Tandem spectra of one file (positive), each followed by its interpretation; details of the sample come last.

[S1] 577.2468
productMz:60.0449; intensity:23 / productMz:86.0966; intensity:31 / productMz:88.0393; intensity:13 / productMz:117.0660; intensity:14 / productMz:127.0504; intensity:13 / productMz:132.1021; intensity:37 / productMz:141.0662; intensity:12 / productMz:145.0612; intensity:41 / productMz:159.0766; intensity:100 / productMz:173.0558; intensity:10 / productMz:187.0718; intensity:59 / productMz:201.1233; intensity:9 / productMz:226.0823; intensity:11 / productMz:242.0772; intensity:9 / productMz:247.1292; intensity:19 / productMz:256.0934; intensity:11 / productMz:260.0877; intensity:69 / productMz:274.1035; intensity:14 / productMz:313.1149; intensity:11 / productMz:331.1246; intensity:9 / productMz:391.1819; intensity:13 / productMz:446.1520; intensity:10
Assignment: Ion C22H37N6O12+, likely [M+H]+ of C22H36N6O12; structure open. Likely class: Carboxylic acids and derivatives. Estimated probability 0.99. Retention time: 80 s.
Annotated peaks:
- 446.1520: C16H24N5O10+ (loss of C6H13NO2)
- 313.1149: C12H17N4O6+
- 274.1035: C10H16N3O6+
- 260.0877: C9H14N3O6+
- 256.0934: C10H14N3O5+
- 247.1292: C10H19N2O5+
- 242.0772: C9H12N3O5+
- 226.0823: C9H12N3O4+
- 201.1233: C9H17N2O3+
- 187.0718: C7H11N2O4+
- 173.0558: C6H9N2O4+
- 159.0766: C6H11N2O3+
- 145.0612: C5H9N2O3+
- 141.0662: C6H9N2O2+
- 132.1021: C6H14NO2+
- 127.0504: C5H7N2O2+
- 117.0660: C4H9N2O2+
- 88.0393: C3H6NO2+
- 86.0966: C5H12N+
- 60.0449: C2H6NO+

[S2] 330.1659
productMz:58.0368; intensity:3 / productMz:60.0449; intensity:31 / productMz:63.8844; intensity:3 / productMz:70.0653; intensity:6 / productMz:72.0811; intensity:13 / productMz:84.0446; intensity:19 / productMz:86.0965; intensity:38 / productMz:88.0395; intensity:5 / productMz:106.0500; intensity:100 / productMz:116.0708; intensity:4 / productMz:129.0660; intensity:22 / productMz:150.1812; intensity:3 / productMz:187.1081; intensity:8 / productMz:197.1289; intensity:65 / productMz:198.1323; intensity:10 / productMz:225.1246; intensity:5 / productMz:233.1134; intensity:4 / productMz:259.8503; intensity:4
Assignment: The ion is C14H24N3O6+. Estimated probability 0.97. Retention time: 75 s.
Annotated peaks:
- 233.1134: C9H17N2O5+ (loss of C5H7NO)
- 225.1246: C11H17N2O3+ (loss of C3H7NO3)
- 197.1289: C10H17N2O2+ (loss of C4H7NO4)
- 187.1081: C8H15N2O3+ (loss of C6H9NO3)
- 129.0660: C5H9N2O2+
- 116.0708: C5H10NO2+
- 106.0500: C3H8NO3+
- 88.0395: C3H6NO2+
- 86.0965: C5H12N+
- 84.0446: C4H6NO+
- 72.0811: C4H10N+
- 70.0653: C4H8N+
- 60.0449: C2H6NO+

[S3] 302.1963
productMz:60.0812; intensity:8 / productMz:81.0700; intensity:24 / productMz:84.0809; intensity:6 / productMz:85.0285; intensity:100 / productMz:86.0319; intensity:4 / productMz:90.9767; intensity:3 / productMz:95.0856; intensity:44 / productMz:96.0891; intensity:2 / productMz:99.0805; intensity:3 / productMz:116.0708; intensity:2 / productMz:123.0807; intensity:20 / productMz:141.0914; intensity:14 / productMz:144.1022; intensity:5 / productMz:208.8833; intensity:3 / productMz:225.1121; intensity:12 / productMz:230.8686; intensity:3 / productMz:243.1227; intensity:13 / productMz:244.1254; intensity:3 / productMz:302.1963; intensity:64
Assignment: Fragments are those of a acylcarnitine. Mass fits CAR 8:1;O, C15H27NO5, as [M+H]+. Retention time: 100 s.
Annotated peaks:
- 302.1963: C15H28NO5+ precursor
- 243.1227: C12H19O5+ (loss of C3H9N)
- 225.1121: C12H17O4+ (loss of C3H11NO)
- 144.1022: C7H14NO2+ (loss of C8H14O3)
- 141.0914: C8H13O2+ (loss of C7H15NO3)
- 123.0807: C8H11O+ (loss of C7H17NO4)
- 95.0856: C7H11+
- 85.0285: C4H5O2+
- 84.0809: C5H10N+
- 81.0700: C6H9+
- 60.0812: C3H10N+

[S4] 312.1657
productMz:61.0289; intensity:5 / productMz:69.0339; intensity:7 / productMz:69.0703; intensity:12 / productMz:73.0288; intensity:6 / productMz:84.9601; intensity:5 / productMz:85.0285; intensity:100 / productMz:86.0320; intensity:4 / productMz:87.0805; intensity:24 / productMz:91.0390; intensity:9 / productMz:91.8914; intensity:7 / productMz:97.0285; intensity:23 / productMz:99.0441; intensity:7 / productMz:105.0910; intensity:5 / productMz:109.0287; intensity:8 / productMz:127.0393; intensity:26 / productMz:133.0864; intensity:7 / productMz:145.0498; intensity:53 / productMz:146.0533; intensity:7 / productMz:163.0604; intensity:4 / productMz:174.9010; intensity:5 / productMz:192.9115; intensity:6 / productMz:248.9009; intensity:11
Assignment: Ion C12H26NO8+, likely [M+NH4]+ of C12H22O8; structure open. Estimated probability 0.95. Retention time: 102 s.
Annotated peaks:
- 163.0604: C6H11O5+ (loss of C6H15NO3)
- 145.0498: C6H9O4+ (loss of C6H17NO4)
- 133.0864: C6H13O3+ (loss of C6H13NO5)
- 127.0393: C6H7O3+ (loss of C6H19NO5)
- 109.0287: C6H5O2+
- 105.0910: C5H13O2+
- 99.0441: C5H7O2+
- 97.0285: C5H5O2+
- 91.0390: C3H7O3+
- 87.0805: C5H11O+
- 85.0285: C4H5O2+
- 73.0288: C3H5O2+
- 69.0703: C5H9+
- 69.0339: C4H5O+
- 61.0289: C2H5O2+

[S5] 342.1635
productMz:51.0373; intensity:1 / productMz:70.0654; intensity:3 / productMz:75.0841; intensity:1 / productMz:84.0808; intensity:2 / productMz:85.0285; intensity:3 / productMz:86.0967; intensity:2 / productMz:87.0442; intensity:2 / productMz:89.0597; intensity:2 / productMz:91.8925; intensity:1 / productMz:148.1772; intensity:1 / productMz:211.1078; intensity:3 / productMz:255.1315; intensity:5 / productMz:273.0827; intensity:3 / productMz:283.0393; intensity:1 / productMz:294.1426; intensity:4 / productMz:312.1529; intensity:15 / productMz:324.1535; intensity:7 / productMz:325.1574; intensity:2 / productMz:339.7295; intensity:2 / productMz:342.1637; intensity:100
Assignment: Ion C13H25N3NaO6+, likely [M+Na]+ of C13H25N3O6; structure open. Estimated probability 0.95. Retention time: 59 s.
Annotated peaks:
- 342.1637: C13H25N3NaO6+ precursor
- 324.1535: C13H23N3NaO5+ (loss of H2O)
- 312.1529: C12H23N3NaO5+ (loss of CH2O)
- 294.1426: C12H21N3NaO4+ (loss of CH4O2)
- 255.1315: C10H20N2NaO4+ (loss of C3H5NO2)
- 211.1078: C10H15N2O3+ (loss of C3H10NNaO3)
- 89.0597: C4H9O2+
- 87.0442: C4H7O2+
- 86.0967: C5H12N+
- 85.0285: C4H5O2+
- 84.0808: C5H10N+
- 70.0654: C4H8N+

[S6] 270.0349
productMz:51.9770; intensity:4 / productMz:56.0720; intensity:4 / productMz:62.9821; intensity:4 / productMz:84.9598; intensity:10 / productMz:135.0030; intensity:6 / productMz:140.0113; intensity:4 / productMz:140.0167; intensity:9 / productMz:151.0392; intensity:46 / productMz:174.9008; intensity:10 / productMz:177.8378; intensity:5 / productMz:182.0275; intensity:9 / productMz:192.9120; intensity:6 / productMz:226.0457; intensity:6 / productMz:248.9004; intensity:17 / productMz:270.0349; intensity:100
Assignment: Not annotated. Retention time: 78 s.

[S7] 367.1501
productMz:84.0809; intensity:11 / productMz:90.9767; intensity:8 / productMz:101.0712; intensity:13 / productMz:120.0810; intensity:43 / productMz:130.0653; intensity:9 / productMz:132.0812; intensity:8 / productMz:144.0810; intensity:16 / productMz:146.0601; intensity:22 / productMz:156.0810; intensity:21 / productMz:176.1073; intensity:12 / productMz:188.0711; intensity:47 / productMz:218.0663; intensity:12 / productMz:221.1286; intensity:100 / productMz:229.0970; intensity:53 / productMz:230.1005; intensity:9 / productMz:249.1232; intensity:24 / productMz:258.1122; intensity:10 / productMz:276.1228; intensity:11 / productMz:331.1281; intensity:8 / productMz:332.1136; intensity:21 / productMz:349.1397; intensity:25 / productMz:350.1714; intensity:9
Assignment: Ion C17H23N2O7+, likely [M+H]+ of C17H22N2O7; structure open. Estimated probability 0.93. Retention time: 57 s.
Annotated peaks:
- 349.1397: C17H21N2O6+ (loss of H2O)
- 332.1136: C17H18NO6+ (loss of H2O + NH3)
- 276.1228: C15H18NO4+ (loss of C2H5NO3)
- 258.1122: C15H16NO3+ (loss of C2H7NO4)
- 249.1232: C13H17N2O3+ (loss of C4H6O4)
- 229.0970: C13H13N2O2+ (loss of C4H10O5)
- 221.1286: C12H17N2O2+ (loss of C5H6O5)
- 218.0663: C8H12NO6+ (loss of C9H11NO)
- 188.0711: C11H10NO2+ (loss of C6H13NO5)
- 176.1073: C11H14NO+ (loss of C6H9NO6)
- 156.0810: C11H10N+
- 146.0601: C9H8NO+
- 144.0810: C10H10N+
- 132.0812: C9H10N+
- 130.0653: C9H8N+
- 120.0810: C8H10N+
- 101.0712: C4H9N2O+
- 84.0809: C5H10N+
Structure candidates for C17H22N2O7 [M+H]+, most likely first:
- 1-beta-D-Glucopyranosyl-L-tryptophan, NC(Cc1cn(C2OC(CO)C(O)C(O)C2O)c2ccccc12)C(=O)O: 0.09
- Tryptophan 2-C-mannoside, NC(Cc1c(C2OC(CO)C(O)C(O)C2O)[nH]c2ccccc12)C(=O)O: 0.06
- not listed: 0.85

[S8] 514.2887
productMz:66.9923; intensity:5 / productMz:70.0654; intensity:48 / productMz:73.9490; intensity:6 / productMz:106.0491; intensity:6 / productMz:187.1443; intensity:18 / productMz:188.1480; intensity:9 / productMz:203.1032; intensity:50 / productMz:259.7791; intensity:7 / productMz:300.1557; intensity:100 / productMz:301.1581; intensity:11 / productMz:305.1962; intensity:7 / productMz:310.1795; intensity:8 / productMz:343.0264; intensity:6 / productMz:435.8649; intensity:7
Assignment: Not annotated. Retention time: 68 s.

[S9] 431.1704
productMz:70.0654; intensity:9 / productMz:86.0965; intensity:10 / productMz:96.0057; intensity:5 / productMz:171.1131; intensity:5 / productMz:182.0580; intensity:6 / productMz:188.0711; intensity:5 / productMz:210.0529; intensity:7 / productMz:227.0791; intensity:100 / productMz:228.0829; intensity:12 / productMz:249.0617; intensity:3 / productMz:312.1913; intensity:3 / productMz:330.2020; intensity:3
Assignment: The ion is C22H24N4NaO4+. Estimated probability 0.98. Retention time: 65 s.
Annotated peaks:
- 227.0791: C11H12N2NaO2+
- 210.0529: C11H9NNaO2+
- 188.0711: C11H10NO2+
- 182.0580: C10H9NNaO+
- 171.1131: C8H15N2O2+
- 96.0057: C2H3NNaO2+
- 86.0965: C5H12N+
- 70.0654: C4H8N+

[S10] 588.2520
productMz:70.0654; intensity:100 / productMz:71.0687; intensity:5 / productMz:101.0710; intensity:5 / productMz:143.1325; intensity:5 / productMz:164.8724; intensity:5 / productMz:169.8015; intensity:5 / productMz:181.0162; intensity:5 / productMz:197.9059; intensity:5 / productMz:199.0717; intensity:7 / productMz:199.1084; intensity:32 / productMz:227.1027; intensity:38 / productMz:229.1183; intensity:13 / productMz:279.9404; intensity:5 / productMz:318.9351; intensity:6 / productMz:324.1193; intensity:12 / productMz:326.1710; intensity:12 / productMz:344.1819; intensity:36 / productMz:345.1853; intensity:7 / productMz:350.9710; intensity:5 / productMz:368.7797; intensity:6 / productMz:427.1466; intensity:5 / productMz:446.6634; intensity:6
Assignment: Ion C24H38N5O12+, likely [M+H]+ of C24H37N5O12; structure open. Likely class: Polypeptides. Estimated probability 0.96. Retention time: 96 s.
Annotated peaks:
- 427.1466: C17H23N4O9+ (loss of C7H15NO3)
- 344.1819: C15H26N3O6+
- 326.1710: C15H24N3O5+
- 324.1193: C14H18N3O6+
- 229.1183: C10H17N2O4+
- 227.1027: C10H15N2O4+
- 199.1084: C9H15N2O3+
- 199.0717: C8H11N2O4+
- 101.0710: C4H9N2O+
- 70.0654: C4H8N+
Structure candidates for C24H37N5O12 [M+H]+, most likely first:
- CC(C)C(NC(=O)C(CCC(=O)O)NC(=O)C1CCCN1C(=O)C(CC(=O)O)NC(=O)C(N)CCC(=O)O)C(=O)O (in silico): 0.17
- not listed: 0.83

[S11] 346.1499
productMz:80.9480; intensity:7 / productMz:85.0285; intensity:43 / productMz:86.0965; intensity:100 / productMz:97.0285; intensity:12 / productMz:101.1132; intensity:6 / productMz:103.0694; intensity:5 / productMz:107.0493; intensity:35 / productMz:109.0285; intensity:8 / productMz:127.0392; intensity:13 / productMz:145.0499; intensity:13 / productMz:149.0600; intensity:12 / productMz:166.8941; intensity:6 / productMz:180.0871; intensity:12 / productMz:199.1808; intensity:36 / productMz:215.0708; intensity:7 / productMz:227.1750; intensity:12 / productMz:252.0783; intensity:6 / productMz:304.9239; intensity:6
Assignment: The ion is C15H24NO8+. Estimated probability 1.00. Retention time: 101 s.
Annotated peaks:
- 215.0708: C13H11O3+ (loss of C2H13NO5)
- 180.0871: C6H14NO5+ (loss of C9H10O3)
- 149.0600: C9H9O2+ (loss of C6H15NO6)
- 145.0499: C6H9O4+
- 127.0392: C6H7O3+
- 109.0285: C6H5O2+
- 107.0493: C7H7O+
- 97.0285: C5H5O2+
- 85.0285: C4H5O2+

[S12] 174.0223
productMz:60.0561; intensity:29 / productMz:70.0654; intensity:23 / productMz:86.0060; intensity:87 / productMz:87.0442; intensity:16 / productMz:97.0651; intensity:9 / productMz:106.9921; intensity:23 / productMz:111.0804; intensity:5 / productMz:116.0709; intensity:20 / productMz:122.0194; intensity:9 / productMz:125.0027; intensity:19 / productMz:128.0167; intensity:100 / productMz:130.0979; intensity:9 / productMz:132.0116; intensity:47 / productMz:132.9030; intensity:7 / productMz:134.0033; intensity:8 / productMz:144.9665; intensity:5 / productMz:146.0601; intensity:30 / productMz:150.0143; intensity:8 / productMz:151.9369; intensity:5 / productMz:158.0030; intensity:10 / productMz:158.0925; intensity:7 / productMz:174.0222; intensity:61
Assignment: The ion is C6H8NO3S+. Estimated probability 0.98. Retention time: 81 s.
Annotated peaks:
- 174.0222: C6H8NO3S+ precursor
- 158.0030: C6H6O3S+•
- 132.0116: C4H6NO2S+ (loss of C2H2O)
- 128.0167: C5H6NOS+ (loss of CH2O2)
- 87.0442: C4H7O2+ (loss of C2HNOS)
- 86.0060: C3H4NS+ (loss of C3H4O3)
- 70.0654: C4H8N+ (loss of C2O3S)
Structure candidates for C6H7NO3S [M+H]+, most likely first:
- CC(=O)C1=NC(C(=O)O)CS1 (in silico): 0.16
- 7-oxo-4-thia-1-azabicyclo[3.2.0]heptane-2-carboxylic acid, O=C(O)C1CSC2CC(=O)N21: 0.11
- 7-oxo-4-thia-1-azabicyclo[3.2.0]heptane-3-carboxylic acid, O=C(O)C1CN2C(=O)CC2S1: 0.04
- not listed: 0.69

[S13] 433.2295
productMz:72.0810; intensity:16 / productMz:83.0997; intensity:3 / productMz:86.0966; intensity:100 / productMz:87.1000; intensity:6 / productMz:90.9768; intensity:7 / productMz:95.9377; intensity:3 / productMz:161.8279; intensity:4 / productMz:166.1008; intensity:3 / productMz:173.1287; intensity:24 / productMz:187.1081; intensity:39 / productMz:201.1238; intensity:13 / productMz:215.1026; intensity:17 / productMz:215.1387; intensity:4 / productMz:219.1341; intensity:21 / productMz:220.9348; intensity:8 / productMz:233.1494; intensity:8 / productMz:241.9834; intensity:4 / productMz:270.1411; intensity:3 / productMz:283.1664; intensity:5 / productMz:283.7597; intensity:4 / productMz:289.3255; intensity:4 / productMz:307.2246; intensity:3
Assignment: Ion C18H33N4O8+, likely [M+H]+ of C18H32N4O8; structure open. Likely class: Polypeptides. Estimated probability 0.95. Retention time: 94 s.
Annotated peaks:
- 283.1664: C14H23N2O4+ (loss of C4H10N2O4)
- 233.1494: C10H21N2O4+
- 219.1341: C9H19N2O4+
- 215.1387: C10H19N2O3+
- 215.1026: C9H15N2O4+
- 201.1238: C9H17N2O3+
- 187.1081: C8H15N2O3+
- 173.1287: C8H17N2O2+
- 86.0966: C5H12N+
- 72.0810: C4H10N+
Structure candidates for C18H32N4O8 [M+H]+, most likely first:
- CCC(C)C(NC(=O)C(NC(=O)C(N)CC(=O)O)C(C)C)C(=O)NC(CO)C(=O)O (in silico): 0.06
- CC(C)CC(NC(=O)C(NC(=O)C(N)CC(=O)O)C(C)C)C(=O)NC(CO)C(=O)O (in silico): 0.04
- not listed: 0.90

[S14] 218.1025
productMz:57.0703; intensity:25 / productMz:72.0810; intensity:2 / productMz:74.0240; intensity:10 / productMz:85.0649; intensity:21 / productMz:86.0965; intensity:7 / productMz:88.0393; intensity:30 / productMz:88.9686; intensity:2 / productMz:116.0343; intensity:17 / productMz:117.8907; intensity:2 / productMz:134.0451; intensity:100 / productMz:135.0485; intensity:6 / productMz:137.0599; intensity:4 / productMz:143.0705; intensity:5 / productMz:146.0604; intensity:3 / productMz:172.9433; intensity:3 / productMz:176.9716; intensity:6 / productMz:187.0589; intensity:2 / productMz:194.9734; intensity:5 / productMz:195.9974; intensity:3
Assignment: Ion C9H16NO5+, likely [M+H]+ of C9H15NO5; structure open. Likely class: Carboxylic acids and derivatives. Estimated probability 0.97. Retention time: 71 s.
Annotated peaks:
- 143.0705: C7H11O3+ (loss of C2H5NO2)
- 137.0599: C8H9O2+ (loss of CH7NO3)
- 134.0451: C4H8NO4+ (loss of C5H8O)
- 116.0343: C4H6NO3+ (loss of C5H10O2)
- 88.0393: C3H6NO2+ (loss of C6H10O3)
- 86.0965: C5H12N+ (loss of C4H4O5)
- 85.0649: C5H9O+ (loss of C4H7NO4)
- 74.0240: C2H4NO2+ (loss of C7H12O3)
- 57.0703: C4H9+ (loss of C5H7NO5)
Structure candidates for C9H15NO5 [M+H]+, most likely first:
- 2-(pentanoylamino)butanedioic acid, CCCCC(=O)NC(CC(=O)O)C(=O)O (in silico): 0.23
- not listed: 0.77

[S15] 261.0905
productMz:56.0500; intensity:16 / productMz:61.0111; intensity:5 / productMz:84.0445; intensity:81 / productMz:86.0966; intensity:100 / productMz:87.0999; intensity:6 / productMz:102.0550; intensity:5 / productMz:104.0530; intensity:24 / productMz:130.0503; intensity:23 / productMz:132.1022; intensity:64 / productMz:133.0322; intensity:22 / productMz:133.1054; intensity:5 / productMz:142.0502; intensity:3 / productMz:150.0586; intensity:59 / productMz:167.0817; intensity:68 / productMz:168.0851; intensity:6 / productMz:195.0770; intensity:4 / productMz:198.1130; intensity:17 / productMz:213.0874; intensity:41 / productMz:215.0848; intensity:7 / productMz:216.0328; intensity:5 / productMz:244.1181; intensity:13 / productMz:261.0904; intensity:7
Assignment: C10H16N2O4S, [M+H]+: PyroGlu-Met or an isomer (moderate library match). CSCCC(NC(=O)C1CCC(=O)N1)C(=O)O. Belongs to Carboxylic acids and derivatives. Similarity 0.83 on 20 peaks. Retention time: 69 s.
Annotated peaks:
- 261.0904: C10H17N2O4S+ precursor
- 215.0848: C9H15N2O2S+ (loss of CH2O2)
- 213.0874: C9H13N2O4+ (loss of CH4S)
- 198.1130: C10H16NO3+ (loss of HNOS)
- 195.0770: C9H11N2O3+ (loss of CH6OS)
- 167.0817: C8H11N2O2+ (loss of C2H6O2S)
- 150.0586: C5H12NO2S+ (loss of C5H5NO2)
- 133.0322: C5H9O2S+ (loss of C5H8N2O2)
- 132.1022: C6H14NO2+ (loss of C4H3NO2S)
- 130.0503: C5H8NO3+ (loss of C5H9NOS)
- 104.0530: C4H10NS+ (loss of C6H7NO4)
- 102.0550: C4H8NO2+ (loss of C6H9NO2S)
- 86.0966: C5H12N+ (loss of C5H5NO4S)
- 84.0445: C4H6NO+ (loss of C6H11NO3S)

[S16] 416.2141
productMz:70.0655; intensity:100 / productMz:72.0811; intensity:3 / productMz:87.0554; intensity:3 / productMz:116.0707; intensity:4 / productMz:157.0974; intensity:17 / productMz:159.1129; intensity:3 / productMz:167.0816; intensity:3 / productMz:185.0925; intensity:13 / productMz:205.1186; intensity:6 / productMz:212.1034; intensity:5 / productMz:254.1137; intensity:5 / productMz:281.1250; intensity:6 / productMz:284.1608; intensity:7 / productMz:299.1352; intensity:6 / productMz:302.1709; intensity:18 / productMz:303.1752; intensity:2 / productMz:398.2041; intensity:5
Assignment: Ion C17H30N5O7+, likely [M+H]+ of C17H29N5O7; structure open. Likely class: Polypeptides. Estimated probability 0.98. Retention time: 63 s.
Annotated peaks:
- 398.2041: C17H28N5O6+ (loss of H2O)
- 302.1709: C13H24N3O5+ (loss of C4H6N2O2)
- 299.1352: C12H19N4O5+ (loss of C5H11NO2)
- 284.1608: C13H22N3O4+ (loss of C4H8N2O3)
- 281.1250: C12H17N4O4+ (loss of C5H13NO3)
- 254.1137: C11H16N3O4+ (loss of C6H14N2O3)
- 212.1034: C9H14N3O3+
- 205.1186: C8H17N2O4+
- 185.0925: C8H13N2O3+
- 157.0974: C7H13N2O2+
- 70.0655: C4H8N+

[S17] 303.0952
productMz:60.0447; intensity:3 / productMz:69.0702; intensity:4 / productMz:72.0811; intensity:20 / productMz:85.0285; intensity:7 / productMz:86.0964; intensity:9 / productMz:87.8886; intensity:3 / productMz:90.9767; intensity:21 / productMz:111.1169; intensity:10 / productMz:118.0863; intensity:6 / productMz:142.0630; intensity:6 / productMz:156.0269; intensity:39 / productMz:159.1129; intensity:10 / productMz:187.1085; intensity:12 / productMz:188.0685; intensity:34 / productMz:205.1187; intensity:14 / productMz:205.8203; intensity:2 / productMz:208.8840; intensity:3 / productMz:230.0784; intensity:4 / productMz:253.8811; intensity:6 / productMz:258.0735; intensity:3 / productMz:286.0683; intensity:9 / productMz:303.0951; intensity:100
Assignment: Ion C13H16N2NaO5+, likely [M+Na]+ of C13H16N2O5; structure open. Estimated probability 0.98. Retention time: 75 s.
Annotated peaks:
- 303.0951: C13H16N2NaO5+ precursor
- 286.0683: C13H13NNaO5+ (loss of NH3)
- 258.0735: C12H13NNaO4+ (loss of CH3NO)
- 230.0784: C11H13NNaO3+ (loss of C2H3NO2)
- 188.0685: C9H11NNaO2+ (loss of C4H5NO3)
- 156.0269: C4H7NNaO4+ (loss of C9H9NO)
- 142.0630: C8H9NNa+ (loss of C5H7NO5)
- 118.0863: C5H12NO2+ (loss of C8H4NNaO3)
- 86.0964: C5H12N+
- 85.0285: C4H5O2+
- 72.0811: C4H10N+
- 69.0702: C5H9+
- 60.0447: C2H6NO+
Structure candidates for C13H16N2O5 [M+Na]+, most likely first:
- beta-aspartyl-phenylalanine, NC(CC(=O)NC(Cc1ccccc1)C(=O)O)C(=O)O: 0.06
- Asp-Phe, NC(CC(=O)O)C(=O)NC(Cc1ccccc1)C(=O)O: 0.05
- not listed: 0.89

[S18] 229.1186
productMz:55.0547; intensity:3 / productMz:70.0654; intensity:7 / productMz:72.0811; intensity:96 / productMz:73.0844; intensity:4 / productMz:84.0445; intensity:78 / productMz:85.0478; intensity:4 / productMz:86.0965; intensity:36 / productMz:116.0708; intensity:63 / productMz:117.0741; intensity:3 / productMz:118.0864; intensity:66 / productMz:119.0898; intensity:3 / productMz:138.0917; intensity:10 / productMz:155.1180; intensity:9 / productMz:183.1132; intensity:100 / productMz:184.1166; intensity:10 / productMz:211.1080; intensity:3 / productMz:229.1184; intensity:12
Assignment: The ion is C10H17N2O4+. Likely class: Carboxylic acids and derivatives. Estimated probability 1.00. Retention time: 58 s.
Annotated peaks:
- 229.1184: C10H17N2O4+ precursor
- 183.1132: C9H15N2O2+ (loss of CH2O2)
- 155.1180: C8H15N2O+ (loss of C2H2O3)
- 138.0917: C8H12NO+ (loss of C2H5NO3)
- 118.0864: C5H12NO2+ (loss of C5H5NO2)
- 116.0708: C5H10NO2+ (loss of C5H7NO2)
- 86.0965: C5H12N+ (loss of C5H5NO4)
- 84.0445: C4H6NO+ (loss of C6H11NO3)
- 72.0811: C4H10N+ (loss of C6H7NO4)
- 70.0654: C4H8N+ (loss of C6H9NO4)

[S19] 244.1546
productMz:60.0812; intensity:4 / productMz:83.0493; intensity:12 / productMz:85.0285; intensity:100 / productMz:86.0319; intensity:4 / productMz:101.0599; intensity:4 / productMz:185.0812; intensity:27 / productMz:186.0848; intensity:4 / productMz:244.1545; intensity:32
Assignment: CAR 5:1, C12H22NO4, [M]+ (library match). The chain is known only by its carbons and double bonds. Compound class: acylcarnitine. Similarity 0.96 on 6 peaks. Retention time: 85 s.
Annotated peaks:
- 244.1545: C12H22NO4+ precursor
- 185.0812: C9H13O4+ (loss of C3H9N)
- 101.0599: C5H9O2+ (loss of C7H13NO2)
- 85.0285: C4H5O2+ (loss of C8H17NO2)
- 83.0493: C5H7O+ (loss of C7H15NO3)
- 60.0812: C3H10N+ (loss of C9H12O4)

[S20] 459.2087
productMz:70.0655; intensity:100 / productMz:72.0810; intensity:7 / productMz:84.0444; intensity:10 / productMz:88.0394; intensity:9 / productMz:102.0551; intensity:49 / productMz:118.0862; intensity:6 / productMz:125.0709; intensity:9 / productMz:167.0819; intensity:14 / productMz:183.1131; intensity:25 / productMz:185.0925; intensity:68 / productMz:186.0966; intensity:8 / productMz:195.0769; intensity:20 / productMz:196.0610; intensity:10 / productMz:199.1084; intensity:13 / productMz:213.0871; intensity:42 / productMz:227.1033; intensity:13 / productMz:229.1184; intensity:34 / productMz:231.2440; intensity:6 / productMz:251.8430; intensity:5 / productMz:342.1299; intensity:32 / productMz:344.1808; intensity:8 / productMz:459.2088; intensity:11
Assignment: Ion C19H31N4O9+, likely [M+H]+ of C19H30N4O9; structure open. Likely class: Polypeptides. Estimated probability 1.00. Retention time: 69 s.
Annotated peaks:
- 459.2088: C19H31N4O9+ precursor
- 342.1299: C14H20N3O7+ (loss of C5H11NO2)
- 229.1184: C10H17N2O4+
- 227.1033: C10H15N2O4+
- 213.0871: C9H13N2O4+
- 199.1084: C9H15N2O3+
- 196.0610: C9H10NO4+
- 195.0769: C9H11N2O3+
- 185.0925: C8H13N2O3+
- 183.1131: C9H15N2O2+
- 167.0819: C8H11N2O2+
- 125.0709: C6H9N2O+
- 118.0862: C5H12NO2+
- 102.0551: C4H8NO2+
- 88.0394: C3H6NO2+
- 84.0444: C4H6NO+
- 72.0810: C4H10N+
- 70.0655: C4H8N+
Structure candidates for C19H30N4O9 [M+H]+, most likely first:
- CC(C)C(NC(=O)C(CCC(=O)O)NC(=O)C1CCCN1C(=O)C(N)CC(=O)O)C(=O)O (in silico): 0.15
- not listed: 0.85

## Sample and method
Source: Homo sapiens
MS platform: Q Exactive
Preparation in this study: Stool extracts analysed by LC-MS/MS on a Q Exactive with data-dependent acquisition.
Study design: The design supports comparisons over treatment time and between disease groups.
Time: week 0
Clinical group: Crohn's disease
Material: feces
Project: Untargeted Metabolomics Samples UCSD
